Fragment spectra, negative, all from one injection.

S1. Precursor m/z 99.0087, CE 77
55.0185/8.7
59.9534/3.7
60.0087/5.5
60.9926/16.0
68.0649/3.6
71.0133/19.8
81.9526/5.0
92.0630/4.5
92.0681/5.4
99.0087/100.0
Ion C4H3O3-, likely [M-H]- of C4H4O3; structure open. Retention 15.6 min.
Candidates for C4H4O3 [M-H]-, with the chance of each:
Succinic anhydride, O=C1CCC(=O)O1, p=0.49
1-(2,4-dioxabicyclo[1.1.0]butan-1-yl)ethanone, CC(=O)C12OC1O2, p=0.07
something else, p=0.44

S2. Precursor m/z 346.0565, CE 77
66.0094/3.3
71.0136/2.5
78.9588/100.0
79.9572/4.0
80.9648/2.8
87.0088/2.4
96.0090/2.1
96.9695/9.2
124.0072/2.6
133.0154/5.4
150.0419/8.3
Putatively 2'-Deoxyguanosine 5'-monophosphate (C10H14N5O7P, [M-H]-): n1cn(C2CC(O)C(COP(=O)(O)O)O2)c2[nH]c(=N)nc(O)c12. Retention 15.7 min.

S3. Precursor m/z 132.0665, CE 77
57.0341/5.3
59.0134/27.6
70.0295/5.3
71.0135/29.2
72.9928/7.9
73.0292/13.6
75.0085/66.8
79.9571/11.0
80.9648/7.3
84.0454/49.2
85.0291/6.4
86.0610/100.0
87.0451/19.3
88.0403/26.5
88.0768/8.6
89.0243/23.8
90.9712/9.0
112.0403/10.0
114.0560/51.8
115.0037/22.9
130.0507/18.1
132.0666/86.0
The ion is best explained as C5H10NO3-. Retention 16.2 min.

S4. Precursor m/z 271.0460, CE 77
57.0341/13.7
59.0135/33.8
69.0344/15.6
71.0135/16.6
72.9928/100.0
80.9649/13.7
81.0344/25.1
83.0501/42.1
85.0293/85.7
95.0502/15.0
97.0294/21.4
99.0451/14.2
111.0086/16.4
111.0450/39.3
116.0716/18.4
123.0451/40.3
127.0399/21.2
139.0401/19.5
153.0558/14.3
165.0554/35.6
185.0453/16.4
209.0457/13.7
Ion C11H11O8-, likely [M-H]- of C11H12O8; structure open. Retention 15.8 min.

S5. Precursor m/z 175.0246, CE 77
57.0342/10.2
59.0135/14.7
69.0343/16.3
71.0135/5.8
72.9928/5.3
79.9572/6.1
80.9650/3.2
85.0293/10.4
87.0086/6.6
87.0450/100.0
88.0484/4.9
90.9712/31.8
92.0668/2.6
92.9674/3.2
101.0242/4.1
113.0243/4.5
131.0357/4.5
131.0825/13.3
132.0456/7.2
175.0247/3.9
Ion C6H7O6-, likely [M-H]- of C6H8O6; structure open. Retention 16.3 min.
Candidates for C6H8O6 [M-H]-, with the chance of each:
5-carboxyoxy-5-oxopentanoic acid, O=C(O)CCCC(=O)OC(=O)O, p=0.07
Tricarballylic acid, O=C(O)CC(CC(=O)O)C(=O)O, p=0.05
something else, p=0.88

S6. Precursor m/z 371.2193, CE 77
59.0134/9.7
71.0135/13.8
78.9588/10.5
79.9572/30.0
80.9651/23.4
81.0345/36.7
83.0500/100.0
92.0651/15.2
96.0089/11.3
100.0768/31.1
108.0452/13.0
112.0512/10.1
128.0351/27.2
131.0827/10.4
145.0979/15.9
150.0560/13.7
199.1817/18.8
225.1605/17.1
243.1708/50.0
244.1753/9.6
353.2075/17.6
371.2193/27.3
Ion C18H31N2O6-, likely [M-H]- of C18H32N2O6; structure open. Retention 15.9 min.
Candidates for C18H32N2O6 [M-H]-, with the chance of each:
O=C(O)CCCCC(=O)NCCCCCCNC(=O)CCCCC(=O)O, p=0.52
something else, p=0.48

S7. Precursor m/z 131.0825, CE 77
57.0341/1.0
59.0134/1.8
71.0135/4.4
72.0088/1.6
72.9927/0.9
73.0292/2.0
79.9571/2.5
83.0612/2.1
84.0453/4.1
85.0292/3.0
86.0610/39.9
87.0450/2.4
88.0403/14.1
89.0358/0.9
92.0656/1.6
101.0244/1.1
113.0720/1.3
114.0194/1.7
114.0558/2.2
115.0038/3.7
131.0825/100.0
Ion formula C5H11N2O2-; adduct and structure open. Retention 15.9 min.

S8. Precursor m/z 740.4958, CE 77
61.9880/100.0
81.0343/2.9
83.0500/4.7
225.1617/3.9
Not annotated. Retention 16.3 min.

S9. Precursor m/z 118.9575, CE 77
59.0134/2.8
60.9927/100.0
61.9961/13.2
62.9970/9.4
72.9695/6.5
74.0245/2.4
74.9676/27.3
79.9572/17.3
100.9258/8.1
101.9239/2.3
Not annotated. Retention 16.3 min.

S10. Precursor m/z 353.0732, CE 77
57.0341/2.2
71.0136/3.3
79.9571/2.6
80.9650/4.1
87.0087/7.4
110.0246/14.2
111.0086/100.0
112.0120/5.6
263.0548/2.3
Ion C12H17O12-, likely [M-H]- of C12H18O12; structure open. Retention 16.5 min.

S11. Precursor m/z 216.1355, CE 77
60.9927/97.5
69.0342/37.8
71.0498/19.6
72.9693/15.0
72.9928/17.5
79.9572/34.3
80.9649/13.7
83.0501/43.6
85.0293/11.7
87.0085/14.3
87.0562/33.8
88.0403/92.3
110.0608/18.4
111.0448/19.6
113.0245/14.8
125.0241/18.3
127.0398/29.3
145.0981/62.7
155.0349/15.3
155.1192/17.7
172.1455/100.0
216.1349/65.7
Ion C9H18N3O3-, likely [M-H]- of C9H19N3O3; structure open. Likely class: Carboxylic acids and derivatives. Retention 16.0 min.
Candidates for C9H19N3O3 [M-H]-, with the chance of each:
Ala-Lys, CC(N)C(=O)NC(CCCCN)C(=O)O, p=0.43
something else, p=0.57

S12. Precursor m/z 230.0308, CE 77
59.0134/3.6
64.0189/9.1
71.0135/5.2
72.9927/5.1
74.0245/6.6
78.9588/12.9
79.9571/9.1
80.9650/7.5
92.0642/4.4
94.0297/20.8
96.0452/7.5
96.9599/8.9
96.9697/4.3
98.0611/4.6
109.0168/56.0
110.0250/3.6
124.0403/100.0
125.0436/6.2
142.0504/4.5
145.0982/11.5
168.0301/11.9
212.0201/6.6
Ion C8H8NO7-, likely [M-H]- of C8H9NO7; structure open. Likely class: Carboxylic acids and derivatives. Retention 16.3 min.

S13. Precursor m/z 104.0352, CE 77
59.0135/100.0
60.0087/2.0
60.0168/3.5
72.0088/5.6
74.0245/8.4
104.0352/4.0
Ion C3H6NO3-, likely [M-H]- of C3H7NO3; structure open. Retention 16.2 min.
Candidates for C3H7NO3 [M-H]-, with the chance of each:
2,3-dihydroxypropanamide, NC(=O)C(O)CO, p=0.37
N-hydroxy-2-methoxyacetamide, COCC(=O)NO, p=0.07
something else, p=0.56

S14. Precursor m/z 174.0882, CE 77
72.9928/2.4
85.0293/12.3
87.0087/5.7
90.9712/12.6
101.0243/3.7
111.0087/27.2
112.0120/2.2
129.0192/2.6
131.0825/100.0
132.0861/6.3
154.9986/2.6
Ion C6H12N3O3-, likely [M-H]- of C6H13N3O3; structure open. Likely class: Carboxylic acids and derivatives. Retention 15.8 min.
Candidates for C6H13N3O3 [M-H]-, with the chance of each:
Citrulline, NC(=O)NCCCC(N)C(=O)O, p=0.30
something else, p=0.70

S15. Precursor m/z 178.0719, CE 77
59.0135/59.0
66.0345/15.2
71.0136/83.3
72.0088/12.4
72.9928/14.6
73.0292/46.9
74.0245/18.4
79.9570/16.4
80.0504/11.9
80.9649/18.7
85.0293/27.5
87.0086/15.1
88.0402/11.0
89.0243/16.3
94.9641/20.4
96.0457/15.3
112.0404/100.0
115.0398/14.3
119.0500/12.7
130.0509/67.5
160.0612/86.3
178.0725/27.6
Ion formula C6H12NO5-; adduct and structure open. Retention 16.4 min.

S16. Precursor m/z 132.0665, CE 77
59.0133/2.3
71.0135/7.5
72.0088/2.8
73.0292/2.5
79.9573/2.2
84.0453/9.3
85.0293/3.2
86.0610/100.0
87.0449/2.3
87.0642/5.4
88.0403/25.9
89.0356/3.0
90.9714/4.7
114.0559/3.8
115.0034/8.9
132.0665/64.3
Level 3: related to the [M-H]- ion of Hydroxycaproic acid, CCCCC(O)C(=O)O, with +N -CH (+0.9952 Da). Ion C5H10NO3-, neutral C5H11NO3. The scaffold is a hypothesis. Retention 15.8 min.

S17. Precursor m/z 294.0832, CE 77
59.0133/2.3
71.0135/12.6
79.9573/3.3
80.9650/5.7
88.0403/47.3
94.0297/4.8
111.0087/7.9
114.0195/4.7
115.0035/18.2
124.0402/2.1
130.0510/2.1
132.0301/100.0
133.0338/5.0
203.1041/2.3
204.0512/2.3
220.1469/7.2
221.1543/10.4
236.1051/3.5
Ion C10H16NO9-, likely [M-H]- of C10H17NO9; structure open. Likely class: Carboxylic acids and derivatives. Retention 15.8 min.

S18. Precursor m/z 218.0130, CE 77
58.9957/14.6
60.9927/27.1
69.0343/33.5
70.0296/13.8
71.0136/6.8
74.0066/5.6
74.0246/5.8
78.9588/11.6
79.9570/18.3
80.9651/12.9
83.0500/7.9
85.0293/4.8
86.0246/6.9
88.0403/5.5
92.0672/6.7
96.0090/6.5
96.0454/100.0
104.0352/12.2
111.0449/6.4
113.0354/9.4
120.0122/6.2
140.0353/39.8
Ion formula probably C7H8NO5S-. Retention 15.9 min.

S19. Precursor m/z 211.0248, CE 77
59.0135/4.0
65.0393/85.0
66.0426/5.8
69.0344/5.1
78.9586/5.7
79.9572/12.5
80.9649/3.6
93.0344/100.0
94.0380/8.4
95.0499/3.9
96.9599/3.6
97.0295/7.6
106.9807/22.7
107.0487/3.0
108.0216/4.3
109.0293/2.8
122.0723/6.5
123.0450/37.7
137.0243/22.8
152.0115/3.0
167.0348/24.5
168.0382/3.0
Ion C9H7O6-, likely [M-H]- of C9H8O6; structure open. Retention 15.7 min.

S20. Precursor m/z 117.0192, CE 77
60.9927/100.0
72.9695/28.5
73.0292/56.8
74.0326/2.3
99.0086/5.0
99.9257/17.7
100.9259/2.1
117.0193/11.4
Ion C4H5O4-, likely [M-H]- of C4H6O4; structure open. Retention 15.9 min.
Candidates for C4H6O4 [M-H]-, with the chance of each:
3-oxopropyl hydrogen carbonate, O=CCCOC(=O)O, p=0.30
1-hydroxyprop-2-enyl hydrogen carbonate, C=CC(O)OC(=O)O, p=0.05
something else, p=0.65

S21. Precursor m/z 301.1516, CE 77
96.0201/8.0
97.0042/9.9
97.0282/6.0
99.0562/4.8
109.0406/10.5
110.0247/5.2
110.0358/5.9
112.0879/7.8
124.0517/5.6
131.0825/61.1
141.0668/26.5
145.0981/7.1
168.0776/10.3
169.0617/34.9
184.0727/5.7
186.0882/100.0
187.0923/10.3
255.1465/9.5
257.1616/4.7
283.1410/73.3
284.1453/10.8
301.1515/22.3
Ion formula C12H21N4O5-; adduct and structure open. Likely class: Carboxylic acids and derivatives. Retention 16.1 min.

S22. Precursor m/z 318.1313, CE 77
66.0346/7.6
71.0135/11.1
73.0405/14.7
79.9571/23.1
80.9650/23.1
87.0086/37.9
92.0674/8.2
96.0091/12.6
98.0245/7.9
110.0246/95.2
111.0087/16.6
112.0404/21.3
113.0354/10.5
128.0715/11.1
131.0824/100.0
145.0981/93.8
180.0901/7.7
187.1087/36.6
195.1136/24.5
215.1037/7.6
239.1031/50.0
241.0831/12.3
Ion formula C12H20N3O7-; adduct and structure open. Retention 15.9 min.

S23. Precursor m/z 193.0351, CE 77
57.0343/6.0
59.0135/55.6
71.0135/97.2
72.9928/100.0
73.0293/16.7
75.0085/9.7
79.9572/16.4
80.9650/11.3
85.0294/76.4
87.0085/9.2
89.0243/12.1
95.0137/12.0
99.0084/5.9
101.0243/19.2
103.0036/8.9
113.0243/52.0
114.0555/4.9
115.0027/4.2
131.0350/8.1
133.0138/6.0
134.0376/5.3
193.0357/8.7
Ion formula C6H9O7-; adduct and structure open. Likely class: Organooxygen compounds. Retention 16.5 min.

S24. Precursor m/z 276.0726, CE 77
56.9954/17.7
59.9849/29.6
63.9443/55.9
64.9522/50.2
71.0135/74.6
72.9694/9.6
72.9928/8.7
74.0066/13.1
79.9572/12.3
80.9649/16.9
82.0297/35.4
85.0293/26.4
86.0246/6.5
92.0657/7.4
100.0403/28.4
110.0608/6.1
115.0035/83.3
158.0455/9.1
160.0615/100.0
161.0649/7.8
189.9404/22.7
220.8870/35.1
Ion formula C10H14NO8-; adduct and structure open. This ion alone may not settle the call. Retention 16.4 min.

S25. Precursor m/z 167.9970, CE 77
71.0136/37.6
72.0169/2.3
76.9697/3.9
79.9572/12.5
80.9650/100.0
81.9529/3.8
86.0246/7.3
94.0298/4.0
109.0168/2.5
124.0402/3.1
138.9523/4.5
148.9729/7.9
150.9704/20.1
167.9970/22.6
C3H7NO5S, seen as [M-H]-. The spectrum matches cysteic acid, NC(CS(=O)(=O)O)C(=O)O (MSI level 2). Belongs to Organic acids and derivatives > Carboxylic acids and derivatives. Retention 16.3 min.

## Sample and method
Organism listed for the study: Mus musculus
Instrument: Thermo Q Exactive Orbitrap
Run details: chromatography: HILIC; Merck SeQuant ZIC-pHILIC (150 x 2.1mm,5um); material: Feces
Data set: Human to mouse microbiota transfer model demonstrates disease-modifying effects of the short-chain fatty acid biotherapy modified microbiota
